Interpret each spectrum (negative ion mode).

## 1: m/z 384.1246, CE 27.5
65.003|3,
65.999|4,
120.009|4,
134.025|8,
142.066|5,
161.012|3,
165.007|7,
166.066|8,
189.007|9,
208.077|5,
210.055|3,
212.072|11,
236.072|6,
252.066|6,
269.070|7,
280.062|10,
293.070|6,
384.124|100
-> Ion formula probably C24H18NO4-. (p = 0.84).
Peak assignments: m/z 384.124 precursor | m/z 293.070 C17H11NO4-• | m/z 280.062 C16H10NO4- (loss of C8H8) | m/z 269.070 C15H11NO4-• | m/z 252.066 C15H10NO3- (loss of C9H8O) | m/z 236.072 C15H10NO2- (loss of C9H8O2) | m/z 212.072 C13H10NO2- (loss of C11H8O2) | m/z 208.077 C14H10NO- (loss of C10H8O3) | m/z 166.066 C12H8N- | m/z 142.066 C10H8N- | m/z 134.025 C7H4NO2- | m/z 65.999 C3NO- | m/z 65.003 C4HO-

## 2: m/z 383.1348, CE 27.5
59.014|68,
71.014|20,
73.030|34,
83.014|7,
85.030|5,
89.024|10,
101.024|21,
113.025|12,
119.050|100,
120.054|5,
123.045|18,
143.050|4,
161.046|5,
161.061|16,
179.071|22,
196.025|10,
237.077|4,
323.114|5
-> Ion C18H23O9-, likely [M-H]- of C18H24O9; structure open. (p = 0.96).
Peak assignments: m/z 323.114 C16H19O7- (loss of C2H4O2) | m/z 237.077 C12H13O5- (loss of C6H10O4) | m/z 179.071 C10H11O3- | m/z 161.061 C10H9O2- | m/z 161.046 C6H9O5- | m/z 143.050 C10H7O- | m/z 123.045 C7H7O2- | m/z 119.050 C8H7O- | m/z 113.025 C5H5O3- | m/z 101.024 C4H5O3- | m/z 89.024 C3H5O3- | m/z 85.030 C4H5O2- | m/z 83.014 C4H3O2- | m/z 73.030 C3H5O2- | m/z 71.014 C3H3O2- | m/z 59.014 C2H3O2-

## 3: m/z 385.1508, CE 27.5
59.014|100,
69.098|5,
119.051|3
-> Composition C18H25O9-; not identified further. (p = 0.98).
Peak assignments: m/z 59.014 C2H3O2-

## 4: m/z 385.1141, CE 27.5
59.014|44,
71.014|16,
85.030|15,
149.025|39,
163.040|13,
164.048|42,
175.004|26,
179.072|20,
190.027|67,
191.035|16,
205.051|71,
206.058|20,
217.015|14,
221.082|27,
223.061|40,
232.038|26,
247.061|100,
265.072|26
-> Ion C17H21O10-, likely [M-H]- of C17H22O10; structure open. Class: Cinnamic acids and derivatives. (p = 1.00).
Ranked candidates for C17H22O10 [M-H]-: COc1cc(C=CC(=O)OC2C(O)OC(CO)C(O)C2O)cc(OC)c1O (in silico) 8% | Sinapoylhexoside, COc1cc(C=CC(=O)OC2OC(CO)C(O)C(O)C2O)cc(OC)c1O 3% | COc1cc(C=CC(=O)C2(O)OC(CO)C(O)C(O)C2O)cc(OC)c1O 3% | none of these 86%
Peak assignments: m/z 265.072 C13H13O6- (loss of C4H8O4) | m/z 247.061 C13H11O5- (loss of C4H10O5) | m/z 232.038 C12H8O5-• | m/z 223.061 C11H11O5- (loss of C6H10O5) | m/z 221.082 C12H13O4- (loss of C5H8O6) | m/z 206.058 C11H10O4-• | m/z 205.051 C11H9O4- (loss of C6H12O6) | m/z 191.035 C10H7O4- (loss of C7H14O6) | m/z 190.027 C10H6O4-• | m/z 179.072 C10H11O3- | m/z 164.048 C9H8O3-• | m/z 163.040 C9H7O3- | m/z 149.025 C8H5O3- | m/z 85.030 C4H5O2- | m/z 71.014 C3H3O2- | m/z 59.014 C2H3O2-

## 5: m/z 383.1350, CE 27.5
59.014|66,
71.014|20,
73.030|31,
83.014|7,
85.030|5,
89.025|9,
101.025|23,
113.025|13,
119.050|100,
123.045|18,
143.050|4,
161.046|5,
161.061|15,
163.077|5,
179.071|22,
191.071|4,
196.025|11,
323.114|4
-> Ion C18H23O9-, likely [M-H]- of C18H24O9; structure open. (p = 0.96).
Peak assignments: m/z 323.114 C16H19O7- (loss of C2H4O2) | m/z 191.071 C11H11O3- (loss of C7H12O6) | m/z 179.071 C10H11O3- | m/z 163.077 C10H11O2- | m/z 161.061 C10H9O2- | m/z 161.046 C6H9O5- | m/z 143.050 C10H7O- | m/z 123.045 C7H7O2- | m/z 119.050 C8H7O- | m/z 113.025 C5H5O3- | m/z 101.025 C4H5O3- | m/z 89.025 C3H5O3- | m/z 85.030 C4H5O2- | m/z 83.014 C4H3O2- | m/z 73.030 C3H5O2- | m/z 71.014 C3H3O2- | m/z 59.014 C2H3O2-

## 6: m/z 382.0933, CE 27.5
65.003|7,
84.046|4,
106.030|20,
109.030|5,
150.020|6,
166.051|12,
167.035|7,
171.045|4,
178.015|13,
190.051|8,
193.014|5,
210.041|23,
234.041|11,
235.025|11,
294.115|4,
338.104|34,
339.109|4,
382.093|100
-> Ion C20H16NO7-, likely [M-H]- of C20H17NO7; structure open. (p = 0.99).
Peak assignments: m/z 382.093 precursor | m/z 338.104 C19H16NO5- (loss of CO2) | m/z 294.115 C18H16NO3- (loss of C2O4) | m/z 235.025 C11H7O6- (loss of C9H9NO) | m/z 234.041 C11H8NO5- (loss of C9H8O2) | m/z 210.041 C9H8NO5- (loss of C11H8O2) | m/z 193.014 C9H5O5- (loss of C11H11NO2) | m/z 190.051 C10H8NO3- (loss of C10H8O4) | m/z 171.045 C11H7O2- | m/z 167.035 C8H7O4- | m/z 166.051 C8H8NO3- | m/z 150.020 C7H4NO3- | m/z 109.030 C6H5O2- | m/z 106.030 C6H4NO- | m/z 84.046 C4H6NO- | m/z 65.003 C4HO-

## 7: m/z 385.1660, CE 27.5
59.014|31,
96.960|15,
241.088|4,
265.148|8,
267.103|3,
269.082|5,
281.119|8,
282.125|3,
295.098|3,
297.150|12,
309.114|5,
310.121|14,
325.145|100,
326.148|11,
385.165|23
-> Composition C22H25O6-; not identified further. (p = 0.99).
Peak assignments: m/z 385.165 precursor | m/z 325.145 C20H21O4- (loss of C2H4O2) | m/z 310.121 C19H18O4-• | m/z 309.114 C19H17O4- (loss of C3H8O2) | m/z 297.150 C19H21O3- (loss of C3H4O3) | m/z 281.119 C18H17O3- (loss of C4H8O3) | m/z 269.082 C16H13O4- (loss of C6H12O2) | m/z 59.014 C2H3O2-

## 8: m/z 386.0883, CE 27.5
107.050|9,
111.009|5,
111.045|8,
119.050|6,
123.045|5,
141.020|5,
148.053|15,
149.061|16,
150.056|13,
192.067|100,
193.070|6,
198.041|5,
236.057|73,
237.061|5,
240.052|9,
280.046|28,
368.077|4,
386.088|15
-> Ion formula probably C19H16NO8-. (p = 0.77).
Peak assignments: m/z 386.088 precursor | m/z 368.077 C19H14NO7- (loss of H2O) | m/z 280.046 C12H10NO7- (loss of C7H6O) | m/z 240.052 C10H10NO6- (loss of C9H6O2) | m/z 236.057 C11H10NO5- (loss of C8H6O3) | m/z 198.041 C8H8NO5- (loss of C11H8O3) | m/z 192.067 C10H10NO3- (loss of C9H6O5) | m/z 150.056 C8H8NO2- | m/z 149.061 C9H9O2- | m/z 148.053 C9H8O2-• | m/z 141.020 C6H5O4- | m/z 123.045 C7H7O2- | m/z 119.050 C8H7O- | m/z 111.045 C6H7O2- | m/z 111.009 C5H3O3- | m/z 107.050 C7H7O-

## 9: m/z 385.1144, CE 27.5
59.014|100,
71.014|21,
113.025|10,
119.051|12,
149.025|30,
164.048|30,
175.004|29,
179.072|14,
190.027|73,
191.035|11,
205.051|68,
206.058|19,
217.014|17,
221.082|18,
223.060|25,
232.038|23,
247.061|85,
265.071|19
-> Ion C17H21O10-, likely [M-H]- of C17H22O10; structure open. (p = 0.99).
Ranked candidates for C17H22O10 [M-H]-: COc1cc(C=CC(=O)OC2C(O)OC(CO)C(O)C2O)cc(OC)c1O (in silico) 8% | Sinapoylhexoside, COc1cc(C=CC(=O)OC2OC(CO)C(O)C(O)C2O)cc(OC)c1O 3% | COc1cc(C=CC(=O)C2(O)OC(CO)C(O)C(O)C2O)cc(OC)c1O 3% | none of these 86%
Peak assignments: m/z 265.071 C13H13O6- (loss of C4H8O4) | m/z 247.061 C13H11O5- (loss of C4H10O5) | m/z 232.038 C12H8O5-• | m/z 221.082 C12H13O4- (loss of C5H8O6) | m/z 206.058 C11H10O4-• | m/z 205.051 C11H9O4- (loss of C6H12O6) | m/z 191.035 C10H7O4- (loss of C7H14O6) | m/z 190.027 C10H6O4-• | m/z 179.072 C10H11O3- | m/z 164.048 C9H8O3-• | m/z 149.025 C8H5O3- | m/z 119.051 C8H7O- | m/z 113.025 C5H5O3- | m/z 71.014 C3H3O2- | m/z 59.014 C2H3O2-

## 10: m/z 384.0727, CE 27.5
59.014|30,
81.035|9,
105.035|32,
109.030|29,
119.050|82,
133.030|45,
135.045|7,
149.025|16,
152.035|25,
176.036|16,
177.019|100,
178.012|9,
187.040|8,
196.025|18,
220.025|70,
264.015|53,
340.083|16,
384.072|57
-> Ion C19H14NO8-, likely [M-H]- of C19H15NO8; structure open. (p = 0.98).
Peak assignments: m/z 384.072 precursor | m/z 340.083 C18H14NO6- (loss of CO2) | m/z 264.015 C11H6NO7- (loss of C8H8O) | m/z 220.025 C10H6NO5- (loss of C9H8O3) | m/z 196.025 C8H6NO5- (loss of C11H8O3) | m/z 187.040 C11H7O3- (loss of C8H7NO5) | m/z 177.019 C9H5O4- | m/z 176.036 C9H6NO3- | m/z 152.035 C7H6NO3- | m/z 149.025 C8H5O3- | m/z 135.045 C8H7O2- | m/z 133.030 C8H5O2- | m/z 119.050 C8H7O- | m/z 109.030 C6H5O2- | m/z 105.035 C7H5O- | m/z 81.035 C5H5O- | m/z 59.014 C2H3O2-

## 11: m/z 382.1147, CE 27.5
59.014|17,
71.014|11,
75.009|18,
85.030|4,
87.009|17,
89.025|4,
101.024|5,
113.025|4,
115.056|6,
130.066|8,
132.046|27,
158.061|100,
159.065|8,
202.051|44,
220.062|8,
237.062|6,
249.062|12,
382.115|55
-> Ion C17H20NO9-, likely [M-H]- of C17H21NO9; structure open. (p = 1.00).
Ranked candidates for C17H21NO9 [M-H]-: O=C(O)C(Cc1c[nH]c2ccc(O)cc12)OC1OC(CO)C(O)C(O)C1O (in silico) 9% | O=C(O)C(CC1C(=O)Nc2ccccc21)OC1OC(CO)C(O)C(O)C1O (in silico) 3% | none of these 88%
Peak assignments: m/z 382.115 precursor | m/z 249.062 C9H13O8- (loss of C8H7NO) | m/z 237.062 C8H13O8- (loss of C9H7NO) | m/z 220.062 C11H10NO4- (loss of C6H10O5) | m/z 202.051 C11H8NO3- (loss of C6H12O6) | m/z 158.061 C10H8NO- | m/z 132.046 C8H6NO- | m/z 130.066 C9H8N- | m/z 115.056 C9H7- | m/z 101.024 C4H5O3- | m/z 87.009 C3H3O3- | m/z 85.030 C4H5O2- | m/z 75.009 C2H3O3- | m/z 71.014 C3H3O2- | m/z 59.014 C2H3O2-

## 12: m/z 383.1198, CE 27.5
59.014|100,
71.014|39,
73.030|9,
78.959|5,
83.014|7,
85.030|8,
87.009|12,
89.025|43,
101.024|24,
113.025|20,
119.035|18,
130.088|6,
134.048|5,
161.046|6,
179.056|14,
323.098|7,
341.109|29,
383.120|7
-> Composition C14H23O12-; not identified further. (p = 1.00).
Peak assignments: m/z 383.120 precursor | m/z 341.109 C12H21O11- (loss of C2H2O) | m/z 323.098 C12H19O10- (loss of C2H4O2) | m/z 179.056 C6H11O6- | m/z 161.046 C6H9O5- | m/z 119.035 C4H7O4- | m/z 113.025 C5H5O3- | m/z 101.024 C4H5O3- | m/z 89.025 C3H5O3- | m/z 87.009 C3H3O3- | m/z 85.030 C4H5O2- | m/z 83.014 C4H3O2- | m/z 73.030 C3H5O2- | m/z 71.014 C3H3O2- | m/z 59.014 C2H3O2-

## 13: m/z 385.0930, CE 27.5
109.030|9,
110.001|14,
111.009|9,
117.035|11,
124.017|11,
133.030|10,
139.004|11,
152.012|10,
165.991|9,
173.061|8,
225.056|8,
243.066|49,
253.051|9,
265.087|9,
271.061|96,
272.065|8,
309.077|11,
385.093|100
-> Ion C20H17O8-, likely [M-H]- of C20H18O8; structure open. (p = 0.98).
Peak assignments: m/z 385.093 precursor | m/z 309.077 C18H13O5- (loss of C2H4O3) | m/z 271.061 C15H11O5- (loss of C5H6O3) | m/z 265.087 C17H13O3- (loss of C3H4O5) | m/z 253.051 C15H9O4- (loss of C5H8O4) | m/z 243.066 C14H11O4- (loss of C6H6O4) | m/z 225.056 C14H9O3- (loss of C6H8O5) | m/z 173.061 C11H9O2- | m/z 133.030 C8H5O2- | m/z 124.017 C6H4O3-• | m/z 117.035 C8H5O- | m/z 111.009 C5H3O3- | m/z 109.030 C6H5O2-

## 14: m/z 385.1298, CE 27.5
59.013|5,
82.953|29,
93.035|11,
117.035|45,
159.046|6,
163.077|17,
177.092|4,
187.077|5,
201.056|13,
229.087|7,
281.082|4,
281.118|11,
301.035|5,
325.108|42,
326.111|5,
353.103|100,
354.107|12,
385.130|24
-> Composition C21H21O7-; not identified further. (p = 0.98).
Peak assignments: m/z 385.130 precursor | m/z 353.103 C20H17O6- (loss of CH4O) | m/z 325.108 C19H17O5- (loss of C2H4O2) | m/z 301.035 C15H9O7- (loss of C6H12) | m/z 281.118 C18H17O3- (loss of C3H4O4) | m/z 229.087 C14H13O3- (loss of C7H8O4) | m/z 201.056 C12H9O3- (loss of C9H12O4) | m/z 187.077 C12H11O2- (loss of C9H10O5) | m/z 163.077 C10H11O2- | m/z 159.046 C10H7O2- | m/z 117.035 C8H5O- | m/z 93.035 C6H5O- | m/z 59.013 C2H3O2-

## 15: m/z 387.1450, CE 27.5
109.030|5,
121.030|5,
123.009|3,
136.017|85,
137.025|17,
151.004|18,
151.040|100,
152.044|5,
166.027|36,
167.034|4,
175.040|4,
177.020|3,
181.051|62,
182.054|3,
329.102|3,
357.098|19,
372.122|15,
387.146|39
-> [M-H]- of C21H24O7: Medioresil, COc1cc(C2OCC3C(c4cc(OC)c(O)c(OC)c4)OCC23)ccc1O, or an isomer much like it. Class: Furanoid lignans. (p = 0.90).
Ranked candidates for C21H24O7 [M-H]-: Medioresil, COc1cc(C2OCC3C(c4cc(OC)c(O)c(OC)c4)OCC23)ccc1O 28% | none of these 72%
Peak assignments: m/z 387.146 precursor | m/z 372.122 C20H20O7-• | m/z 357.098 C19H17O7- (loss of C2H6) | m/z 181.051 C9H9O4- | m/z 166.027 C8H6O4-• | m/z 151.040 C8H7O3- | m/z 137.025 C7H5O3- | m/z 136.017 C7H4O3-• | m/z 121.030 C7H5O2- | m/z 109.030 C6H5O2-

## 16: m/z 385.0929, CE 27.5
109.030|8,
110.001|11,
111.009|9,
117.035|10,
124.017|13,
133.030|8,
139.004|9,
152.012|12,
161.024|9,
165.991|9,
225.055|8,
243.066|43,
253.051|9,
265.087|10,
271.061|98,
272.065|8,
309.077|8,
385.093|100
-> Ion C20H17O8-, likely [M-H]- of C20H18O8; structure open. (p = 0.98).
Peak assignments: m/z 385.093 precursor | m/z 309.077 C18H13O5- (loss of C2H4O3) | m/z 271.061 C15H11O5- (loss of C5H6O3) | m/z 265.087 C17H13O3- (loss of C3H4O5) | m/z 253.051 C15H9O4- (loss of C5H8O4) | m/z 243.066 C14H11O4- (loss of C6H6O4) | m/z 225.055 C14H9O3- (loss of C6H8O5) | m/z 161.024 C9H5O3- | m/z 152.012 C7H4O4-• | m/z 133.030 C8H5O2- | m/z 124.017 C6H4O3-• | m/z 117.035 C8H5O- | m/z 111.009 C5H3O3- | m/z 109.030 C6H5O2-

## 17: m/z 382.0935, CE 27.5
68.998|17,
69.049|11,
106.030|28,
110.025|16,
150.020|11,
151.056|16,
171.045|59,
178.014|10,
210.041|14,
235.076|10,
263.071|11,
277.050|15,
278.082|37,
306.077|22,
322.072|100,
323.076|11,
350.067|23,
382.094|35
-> Ion formula probably C20H16NO7-. (p = 0.88).
Peak assignments: m/z 382.094 precursor | m/z 350.067 C19H12NO6- (loss of CH4O) | m/z 322.072 C18H12NO5- (loss of C2H4O2) | m/z 306.077 C18H12NO4- (loss of C2H4O3) | m/z 278.082 C17H12NO3- (loss of C3H4O4) | m/z 277.050 C17H9O4- (loss of C3H7NO3) | m/z 263.071 C17H11O3- (loss of C3H5NO4) | m/z 235.076 C16H11O2- (loss of C4H5NO5) | m/z 210.041 C9H8NO5- (loss of C11H8O2) | m/z 171.045 C11H7O2- | m/z 151.056 C12H7- | m/z 150.020 C7H4NO3- | m/z 110.025 C5H4NO2- | m/z 106.030 C6H4NO- | m/z 68.998 C3HO2-

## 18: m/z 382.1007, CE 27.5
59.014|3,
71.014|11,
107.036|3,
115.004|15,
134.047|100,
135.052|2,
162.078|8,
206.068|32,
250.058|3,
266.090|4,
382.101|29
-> Neutral formula C14H17N5O8 ([M-H]-); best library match S-N6-succinyladenosine, SMILES O=C(O)CC(Nc1ncnc2c1ncn2C1OC(CO)C(O)C1O)C(=O)O. (Purine nucleosides).
Peak assignments: m/z 382.101 precursor | m/z 266.090 C10H12N5O4- from *Nc1ncnc2c1ncn2C1OC(CO)C(O)C1O | m/z 206.068 C8H8N5O2- (loss of C6H8O6) | m/z 134.047 C5H4N5- deprotonated adenine | m/z 115.004 C4H3O4- from *C(CC(=O)O)C(=O)O | m/z 71.014 C3H3O2-

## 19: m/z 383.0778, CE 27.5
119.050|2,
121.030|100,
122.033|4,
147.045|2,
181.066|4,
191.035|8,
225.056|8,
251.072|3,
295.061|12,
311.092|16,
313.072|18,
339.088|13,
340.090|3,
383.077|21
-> Ion C20H15O8-, likely [M-H]- of C20H16O8; structure open. (p = 0.96).
Ranked candidates for C20H16O8 [M-H]-: O=C1OCCOC(=O)c2ccc(cc2)C(=O)OCCOC(=O)c2ccc1cc2 34% | O=C1OCCOC(=O)c2ccccc2C(=O)OCCOC(=O)c2ccccc21 15% | O=C1OCCOC(=O)c2cccc(c2)C(=O)OCCOC(=O)c2cccc1c2 9% | none of these 42%
Peak assignments: m/z 383.077 precursor | m/z 339.088 C19H15O6- (loss of CO2) | m/z 313.072 C17H13O6- (loss of C3H2O2) | m/z 311.092 C18H15O5- (loss of C2O3) | m/z 295.061 C17H11O5- (loss of C3H4O3) | m/z 225.056 C14H9O3- (loss of C6H6O5) | m/z 191.035 C10H7O4- (loss of C10H8O4) | m/z 181.066 C13H9O- | m/z 121.030 C7H5O2-

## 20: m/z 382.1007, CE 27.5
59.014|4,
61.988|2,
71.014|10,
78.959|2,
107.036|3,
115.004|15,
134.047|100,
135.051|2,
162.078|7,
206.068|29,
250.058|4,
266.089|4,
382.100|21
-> Neutral formula C14H17N5O8 ([M-H]-); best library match S-N6-succinyladenosine, SMILES O=C(O)CC(Nc1ncnc2c1ncn2C1OC(CO)C(O)C1O)C(=O)O.
Peak assignments: m/z 382.100 precursor | m/z 250.058 C9H8N5O4- from *n1cnc2c(NC(CC(=O)O)C(=O)O)ncnc21 | m/z 206.068 C8H8N5O2- (loss of C6H8O6) | m/z 162.078 C7H8N5- | m/z 134.047 C5H4N5- deprotonated adenine | m/z 115.004 C4H3O4- from *C(CC(=O)O)C(=O)O | m/z 71.014 C3H3O2-

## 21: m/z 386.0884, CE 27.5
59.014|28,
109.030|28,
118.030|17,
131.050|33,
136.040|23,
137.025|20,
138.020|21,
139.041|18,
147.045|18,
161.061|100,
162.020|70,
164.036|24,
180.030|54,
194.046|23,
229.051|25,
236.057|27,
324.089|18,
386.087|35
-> Ion formula probably C19H16NO8-. (p = 0.63).
Peak assignments: m/z 386.087 precursor | m/z 324.089 C18H14NO5- (loss of CH2O3) | m/z 236.057 C11H10NO5- (loss of C8H6O3) | m/z 229.051 C13H9O4- (loss of C6H7NO4) | m/z 194.046 C9H8NO4- (loss of C10H8O4) | m/z 180.030 C8H6NO4- | m/z 164.036 C8H6NO3- | m/z 161.061 C10H9O2- | m/z 147.045 C9H7O2- | m/z 139.041 C7H7O3- | m/z 138.020 C6H4NO3- | m/z 137.025 C7H5O3- | m/z 136.040 C7H6NO2- | m/z 131.050 C9H7O- | m/z 118.030 C7H4NO- | m/z 109.030 C6H5O2- | m/z 59.014 C2H3O2-

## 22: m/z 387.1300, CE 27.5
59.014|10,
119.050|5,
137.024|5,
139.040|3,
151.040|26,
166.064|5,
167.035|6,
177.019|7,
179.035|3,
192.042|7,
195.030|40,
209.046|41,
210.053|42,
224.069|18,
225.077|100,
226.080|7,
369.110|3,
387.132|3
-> Ion C17H23O10-, likely [M-H]- of C17H24O10; structure open. Class: Organooxygen compounds. (p = 0.99).
Peak assignments: m/z 387.132 precursor | m/z 225.077 C11H13O5- (loss of C6H10O5) | m/z 224.069 C11H12O5-• | m/z 210.053 C10H10O5-• | m/z 209.046 C10H9O5- (loss of C7H14O5) | m/z 195.030 C9H7O5- (loss of C8H16O5) | m/z 177.019 C9H5O4- | m/z 167.035 C8H7O4- | m/z 151.040 C8H7O3- | m/z 137.024 C7H5O3- | m/z 119.050 C8H7O- | m/z 59.014 C2H3O2-

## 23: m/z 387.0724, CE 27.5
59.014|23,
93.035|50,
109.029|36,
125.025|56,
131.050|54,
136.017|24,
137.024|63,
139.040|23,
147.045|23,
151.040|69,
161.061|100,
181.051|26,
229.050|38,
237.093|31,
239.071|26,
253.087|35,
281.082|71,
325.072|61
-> Ion C19H15O9-, likely [M-H]- of C19H16O9; structure open. (p = 0.97).
Peak assignments: m/z 325.072 C18H13O6- (loss of CH2O3) | m/z 281.082 C17H13O4- (loss of C2H2O5) | m/z 253.087 C16H13O3- (loss of C3H2O6) | m/z 239.071 C15H11O3- (loss of C4H4O6) | m/z 237.093 C16H13O2- (loss of C3H2O7) | m/z 229.050 C13H9O4- (loss of C6H6O5) | m/z 181.051 C9H9O4- | m/z 161.061 C10H9O2- | m/z 151.040 C8H7O3- | m/z 147.045 C9H7O2- | m/z 139.040 C7H7O3- | m/z 137.024 C7H5O3- | m/z 136.017 C7H4O3-• | m/z 131.050 C9H7O- | m/z 125.025 C6H5O3- | m/z 109.029 C6H5O2- | m/z 93.035 C6H5O- | m/z 59.014 C2H3O2-

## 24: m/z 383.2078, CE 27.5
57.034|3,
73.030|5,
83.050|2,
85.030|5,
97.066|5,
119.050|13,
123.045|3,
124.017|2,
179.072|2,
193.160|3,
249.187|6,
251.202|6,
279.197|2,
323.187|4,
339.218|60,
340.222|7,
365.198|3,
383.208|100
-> Ion C20H31O7-, likely [M-H]- of C20H32O7; structure open. (p = 0.95).
Peak assignments: m/z 383.208 precursor | m/z 365.198 C20H29O6- (loss of H2O) | m/z 339.218 C19H31O5- (loss of CO2) | m/z 323.187 C18H27O5- (loss of C2H4O2) | m/z 251.202 C16H27O2- (loss of C4H4O5) | m/z 249.187 C16H25O2- (loss of C4H6O5) | m/z 193.160 C13H21O- (loss of C7H10O6) | m/z 123.045 C7H7O2- | m/z 119.050 C8H7O- | m/z 97.066 C6H9O- | m/z 85.030 C4H5O2- | m/z 73.030 C3H5O2- | m/z 57.034 C3H5O-

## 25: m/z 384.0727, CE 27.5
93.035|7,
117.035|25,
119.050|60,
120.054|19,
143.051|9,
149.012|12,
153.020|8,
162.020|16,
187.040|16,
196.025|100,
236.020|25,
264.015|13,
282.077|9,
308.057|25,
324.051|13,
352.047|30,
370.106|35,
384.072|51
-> Composition C19H14NO8-; not identified further. (p = 0.90).
Peak assignments: m/z 384.072 precursor | m/z 352.047 C18H10NO7- (loss of CH4O) | m/z 324.051 C17H10NO6- (loss of C2H4O2) | m/z 308.057 C17H10NO5- (loss of C2H4O3) | m/z 282.077 C16H12NO4- (loss of C3H2O4) | m/z 264.015 C11H6NO7- (loss of C8H8O) | m/z 236.020 C10H6NO6- (loss of C9H8O2) | m/z 196.025 C8H6NO5- (loss of C11H8O3) | m/z 187.040 C11H7O3- (loss of C8H7NO5) | m/z 153.020 C7H5O4- | m/z 143.051 C10H7O- | m/z 119.050 C8H7O- | m/z 117.035 C8H5O- | m/z 93.035 C6H5O-

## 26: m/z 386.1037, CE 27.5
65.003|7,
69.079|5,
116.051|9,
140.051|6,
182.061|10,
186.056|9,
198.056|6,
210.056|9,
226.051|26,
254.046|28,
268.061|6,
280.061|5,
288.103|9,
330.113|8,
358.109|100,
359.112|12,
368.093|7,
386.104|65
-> Ion formula probably C23H16NO5-. (p = 0.84).
Peak assignments: m/z 386.104 precursor | m/z 368.093 C23H14NO4- (loss of H2O) | m/z 358.109 C22H16NO4- (loss of CO) | m/z 330.113 C21H16NO3- (loss of C2O2) | m/z 288.103 C19H14NO2- (loss of C4H2O3) | m/z 268.061 C15H10NO4- (loss of C8H6O) | m/z 254.046 C14H8NO4- (loss of C9H8O) | m/z 226.051 C13H8NO3- (loss of C10H8O2) | m/z 210.056 C13H8NO2- (loss of C10H8O3) | m/z 198.056 C12H8NO2- (loss of C11H8O3) | m/z 186.056 C11H8NO2- | m/z 182.061 C12H8NO- | m/z 140.051 C10H6N- | m/z 116.051 C8H6N- | m/z 65.003 C4HO-

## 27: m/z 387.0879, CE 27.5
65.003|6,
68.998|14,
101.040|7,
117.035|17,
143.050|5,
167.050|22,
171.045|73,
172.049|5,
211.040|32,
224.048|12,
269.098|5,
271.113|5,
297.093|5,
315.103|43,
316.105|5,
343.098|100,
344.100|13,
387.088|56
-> Ion C23H15O6-, likely [M-H]- of C23H16O6; structure open. (p = 0.99).
Peak assignments: m/z 387.088 precursor | m/z 343.098 C22H15O4- (loss of CO2) | m/z 315.103 C21H15O3- (loss of C2O3) | m/z 297.093 C21H13O2- (loss of C2H2O4) | m/z 271.113 C20H15O- (loss of C3O5) | m/z 269.098 C20H13O- (loss of C3H2O5) | m/z 224.048 C14H8O3-• | m/z 211.040 C13H7O3- (loss of C10H8O3) | m/z 171.045 C11H7O2- | m/z 167.050 C12H7O- | m/z 143.050 C10H7O- | m/z 117.035 C8H5O- | m/z 101.040 C8H5- | m/z 68.998 C3HO2- | m/z 65.003 C4HO-

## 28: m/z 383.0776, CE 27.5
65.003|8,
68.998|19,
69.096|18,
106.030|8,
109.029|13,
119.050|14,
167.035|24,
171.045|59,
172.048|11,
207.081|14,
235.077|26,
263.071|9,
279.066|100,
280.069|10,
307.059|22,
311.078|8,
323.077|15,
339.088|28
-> Composition C20H15O8-; not identified further. (p = 0.91).
Peak assignments: m/z 339.088 C19H15O6- (loss of CO2) | m/z 279.066 C17H11O4- (loss of C3H4O4) | m/z 235.077 C16H11O2- (loss of C4H4O6) | m/z 207.081 C15H11O- (loss of C5H4O7) | m/z 171.045 C11H7O2- | m/z 167.035 C8H7O4- | m/z 119.050 C8H7O- | m/z 109.029 C6H5O2- | m/z 68.998 C3HO2- | m/z 65.003 C4HO-

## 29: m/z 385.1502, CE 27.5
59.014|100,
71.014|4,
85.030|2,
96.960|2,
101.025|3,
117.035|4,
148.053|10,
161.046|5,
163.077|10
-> Composition C18H25O9-; not identified further. (p = 0.98).
Peak assignments: m/z 163.077 C10H11O2- | m/z 161.046 C6H9O5- | m/z 117.035 C8H5O- | m/z 71.014 C3H3O2- | m/z 59.014 C2H3O2-

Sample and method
Organism listed for the study: Scutellaria barbata
Acquired on: Q Exactive
Dataset: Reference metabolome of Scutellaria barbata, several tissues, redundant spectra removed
